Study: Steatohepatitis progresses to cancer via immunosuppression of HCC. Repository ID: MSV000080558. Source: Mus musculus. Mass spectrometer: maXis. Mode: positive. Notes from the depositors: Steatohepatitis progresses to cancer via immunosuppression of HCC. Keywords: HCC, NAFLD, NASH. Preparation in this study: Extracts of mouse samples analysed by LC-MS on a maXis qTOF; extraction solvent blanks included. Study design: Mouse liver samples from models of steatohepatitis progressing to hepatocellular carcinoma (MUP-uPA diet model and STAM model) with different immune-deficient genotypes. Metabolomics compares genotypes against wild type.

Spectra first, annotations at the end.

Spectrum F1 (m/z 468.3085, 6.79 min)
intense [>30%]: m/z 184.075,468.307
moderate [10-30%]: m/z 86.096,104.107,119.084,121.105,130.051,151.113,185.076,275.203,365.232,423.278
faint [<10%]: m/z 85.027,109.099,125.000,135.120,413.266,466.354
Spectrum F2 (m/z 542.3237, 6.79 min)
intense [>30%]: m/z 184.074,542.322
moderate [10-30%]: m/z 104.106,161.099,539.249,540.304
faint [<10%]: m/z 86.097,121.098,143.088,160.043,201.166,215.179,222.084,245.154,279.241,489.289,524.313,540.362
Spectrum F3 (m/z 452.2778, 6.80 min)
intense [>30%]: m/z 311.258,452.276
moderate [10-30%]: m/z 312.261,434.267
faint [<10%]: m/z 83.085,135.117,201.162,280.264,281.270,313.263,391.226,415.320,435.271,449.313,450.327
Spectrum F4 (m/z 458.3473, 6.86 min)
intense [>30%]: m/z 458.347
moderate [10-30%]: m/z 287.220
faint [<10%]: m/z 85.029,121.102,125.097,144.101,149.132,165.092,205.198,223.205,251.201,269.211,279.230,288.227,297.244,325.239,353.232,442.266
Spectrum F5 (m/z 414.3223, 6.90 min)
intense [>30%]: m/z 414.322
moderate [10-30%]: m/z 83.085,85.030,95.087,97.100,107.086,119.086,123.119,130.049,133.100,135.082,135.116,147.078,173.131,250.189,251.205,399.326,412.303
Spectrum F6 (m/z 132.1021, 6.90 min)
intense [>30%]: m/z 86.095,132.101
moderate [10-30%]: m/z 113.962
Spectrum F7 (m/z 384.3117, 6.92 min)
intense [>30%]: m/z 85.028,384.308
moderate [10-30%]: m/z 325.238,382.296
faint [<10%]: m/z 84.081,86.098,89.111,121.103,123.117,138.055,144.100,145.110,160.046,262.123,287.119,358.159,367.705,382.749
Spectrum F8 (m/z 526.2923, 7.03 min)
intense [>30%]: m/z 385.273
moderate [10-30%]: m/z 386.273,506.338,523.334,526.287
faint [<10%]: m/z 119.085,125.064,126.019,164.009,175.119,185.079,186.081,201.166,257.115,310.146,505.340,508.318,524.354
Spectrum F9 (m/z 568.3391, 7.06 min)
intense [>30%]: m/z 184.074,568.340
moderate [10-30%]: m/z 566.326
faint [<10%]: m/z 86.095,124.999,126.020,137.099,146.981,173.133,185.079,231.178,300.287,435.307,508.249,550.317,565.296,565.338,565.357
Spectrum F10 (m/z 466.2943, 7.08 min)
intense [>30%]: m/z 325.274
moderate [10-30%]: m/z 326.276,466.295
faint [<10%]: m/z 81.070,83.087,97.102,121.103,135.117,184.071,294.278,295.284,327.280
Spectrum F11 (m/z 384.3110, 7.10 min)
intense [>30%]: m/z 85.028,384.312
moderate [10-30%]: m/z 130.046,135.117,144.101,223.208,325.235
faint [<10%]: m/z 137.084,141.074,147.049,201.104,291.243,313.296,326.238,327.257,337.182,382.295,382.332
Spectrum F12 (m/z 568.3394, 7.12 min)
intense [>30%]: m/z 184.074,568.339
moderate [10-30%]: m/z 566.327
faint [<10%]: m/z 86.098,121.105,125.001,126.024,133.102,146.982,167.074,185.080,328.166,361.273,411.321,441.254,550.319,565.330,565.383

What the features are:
F1 (468.3085): Lipid: LPC 14:0 (C22H46NO7P, [M+H]+).
Peak assignments: 468.307 C22H47NO7P+ precursor | 413.266 C19H42O7P+ | 151.113 C10H15O+ | 130.051 C5H8NO3+ | 125.000 C2H6O4P+ | 119.084 C9H11+ | 104.107 C5H14NO+ | 86.096 C5H12N+ | 85.027 C4H5O2+
F2 (542.3237): lysophosphatidylcholine; LPC 20:5; C28H48NO7P; [M+H]+.
Peak assignments: 542.322 C28H49NO7P+ precursor | 524.313 C28H47NO6P+ | 245.154 C16H21O2+ | 215.179 C16H23+ | 201.166 C15H21+ | 104.106 C5H14NO+ | 86.097 C5H12N+
F3 (452.2778): Fragments are those of a lysophosphatidylethanolamine. Mass fits LPE 16:1, C21H42NO7P, as [M+H]+.
Peak assignments: 452.276 C21H43NO7P+ precursor | 434.267 C21H41NO6P+ | 391.226 C19H36O6P+ | 311.258 C19H35O3+ | 280.264 C18H34NO+
F4 (458.3473): CAR 18:1;O2, C25H47NO6, [M+H]+; acylcarnitine by its class-specific fragments.
Peak assignments: 458.347 C25H48NO6+ precursor | 325.239 C19H33O4+ | 297.244 C18H33O3+ | 287.220 C16H31O4+ | 279.230 C18H31O2+ | 269.211 C16H29O3+ | 251.201 C16H27O2+ | 223.205 C15H27O+ | 165.092 C10H13O2+ | 149.132 C11H17+ | 144.101 C7H14NO2+ | 125.097 C8H13O+ | 121.102 C9H13+ | 85.029 C4H5O2+
F5 (414.3223): Lipid: CAR 16:1;O (C23H43NO5, [M+H]+).
Peak assignments: 414.322 C23H44NO5+ precursor | 173.131 C13H17+ | 135.116 C10H15+ | 135.082 C9H11O+ | 133.100 C10H13+ | 130.049 C5H8NO3+ | 119.086 C9H11+ | 107.086 C8H11+ | 97.100 C7H13+ | 95.087 C7H11+ | 85.030 C4H5O2+ | 83.085 C6H11+
F6 (132.1021): Ion C6H14NO2+, likely [M+H]+ of C6H13NO2; structure open. Class: Carboxylic acids and derivatives.
Peak assignments: 132.101 C6H14NO2+ precursor | 86.095 C5H12N+
Candidates for C6H13NO2 [M+H]+, with the chance of each: 25% Leucine, CC(C)CC(N)C(=O)O | 11% Isoleucine, CCC(C)C(N)C(=O)O | 64% none of these
F7 (384.3117): [M+H]+ of CAR 15:1, C22H41NO4 (rule-based lipid annotation).
Peak assignments: 384.308 C22H42NO4+ precursor | 325.238 C19H33O4+ | 144.100 C7H14NO2+ | 138.055 C7H8NO2+ | 123.117 C9H15+ | 121.103 C9H13+ | 86.098 C5H12N+ | 85.028 C4H5O2+ | 84.081 C5H10N+
F8 (526.2923): [M+H]+ of LPE 22:6, C27H44NO7P (rule-based lipid annotation).
Peak assignments: 526.287 C27H45NO7P+ precursor | 385.273 C25H37O3+ | 185.079 C9H13O4+ | 164.009 C4H7NO4P+ | 126.019 C5H4NO3+ | 119.085 C9H11+
F9 (568.3391): The ion is C30H51NO7P+. Class: Glycerophospholipids.
Peak assignments: 568.340 C30H51NO7P+ precursor | 126.020 C5H4NO3+
F10 (466.2943): Lipid: LPE 17:1 (C22H44NO7P, [M+H]+).
Peak assignments: 325.274 C20H37O3+
F11 (384.3110): acylcarnitine; CAR 15:1; C22H41NO4; [M+H]+.
Peak assignments: 384.312 C22H42NO4+ precursor | 325.235 C19H33O4+ | 144.101 C7H14NO2+ | 135.117 C10H15+ | 85.028 C4H5O2+
F12 (568.3394): The ion is C30H51NO7P+. Class: Glycerophospholipids.
Peak assignments: 568.339 C30H51NO7P+ precursor | 361.273 C23H37O3+ | 146.982 C4H4O4P+ | 133.102 C10H13+ | 125.001 C2H6O4P+
